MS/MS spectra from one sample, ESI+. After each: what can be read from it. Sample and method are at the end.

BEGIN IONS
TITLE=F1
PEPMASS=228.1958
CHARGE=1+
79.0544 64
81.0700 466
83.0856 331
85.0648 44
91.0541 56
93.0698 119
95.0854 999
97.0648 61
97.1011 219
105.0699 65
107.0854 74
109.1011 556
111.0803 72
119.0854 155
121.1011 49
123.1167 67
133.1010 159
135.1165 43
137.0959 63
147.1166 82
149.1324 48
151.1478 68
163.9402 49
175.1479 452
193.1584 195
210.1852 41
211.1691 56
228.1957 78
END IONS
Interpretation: The ion is C13H26NO2+. RT = 4.7 min.
Annotated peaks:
  m/z 79.0544 C6H7+
  m/z 81.0700 C6H9+
  m/z 83.0856 C6H11+
  m/z 85.0648 C5H9O+
  m/z 91.0541 C7H7+
  m/z 93.0698 C7H9+
  m/z 95.0854 C7H11+
  m/z 97.0648 C6H9O+
  m/z 97.1011 C7H13+
  m/z 105.0699 C8H9+
  m/z 107.0854 C8H11+
  m/z 109.1011 C8H13+
  m/z 111.0803 C7H11O+
  m/z 119.0854 C9H11+
  m/z 121.1011 C9H13+
  m/z 123.1167 C9H15+
  m/z 133.1010 C10H13+ (loss of C3H13NO2)
  m/z 135.1165 C10H15+ (loss of C3H11NO2)
  m/z 147.1166 C11H15+ (loss of C2H11NO2)
  m/z 149.1324 C11H17+ (loss of C2H9NO2)
  m/z 151.1478 C11H19+ (loss of C2H7NO2)
  m/z 175.1479 C13H19+ (loss of 2 H2O + NH3)
  m/z 193.1584 C13H21O+ (loss of H2O + NH3)
  m/z 210.1852 C13H24NO+ (loss of H2O)
  m/z 211.1691 C13H23O2+ (loss of NH3)
  m/z 228.1957 precursor

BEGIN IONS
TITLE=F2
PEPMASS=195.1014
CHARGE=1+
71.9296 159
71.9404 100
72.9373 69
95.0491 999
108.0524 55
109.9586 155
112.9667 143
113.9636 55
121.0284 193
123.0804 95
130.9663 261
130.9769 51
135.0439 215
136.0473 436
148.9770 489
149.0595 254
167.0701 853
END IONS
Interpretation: Ion C11H15O3+, likely [M+H]+ of C11H14O3; structure open. RT = 5.9 min.
Annotated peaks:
  m/z 95.0491 C6H7O+
  m/z 121.0284 C7H5O2+ (loss of C4H10O)
  m/z 123.0804 C8H11O+ (loss of C3H4O2)
  m/z 135.0439 C8H7O2+ (loss of C3H8O)
  m/z 149.0595 C9H9O2+ (loss of C2H6O)
  m/z 167.0701 C9H11O3+ (loss of C2H4)
Possible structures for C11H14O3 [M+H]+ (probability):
  0.07 Butyl paraben, CCCCOC(=O)c1ccc(O)cc1
  0.06 Ethyl 4-ethoxybenzoate, CCOC(=O)c1ccc(OCC)cc1
  0.87 none of these

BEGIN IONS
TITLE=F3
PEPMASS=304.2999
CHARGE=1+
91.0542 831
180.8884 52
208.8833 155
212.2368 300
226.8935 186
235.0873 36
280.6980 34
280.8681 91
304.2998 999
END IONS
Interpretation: Benzododecinium, CCCCCCCCCCCC[N+](C)(C)Cc1ccccc1 or a close isomer (C21H38N, [M]+). RT = 6.6 min.
Annotated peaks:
  m/z 91.0542 C7H7+
  m/z 212.2368 C14H30N+ (loss of C7H8)
  m/z 304.2998 precursor
Possible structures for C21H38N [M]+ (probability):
  0.96 Benzododecinium, CCCCCCCCCCCC[N+](C)(C)Cc1ccccc1
  0.04 none of these

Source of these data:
Instrument: Q Exactive
Run type: blank
Method: C18-polar chromatography, positive mode, Q Exactive
Title: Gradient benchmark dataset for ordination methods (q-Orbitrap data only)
Tags: non-targeted LC-MS/MS, metabolomics, Benchmarking dataset, Gradient benchmarking dataset
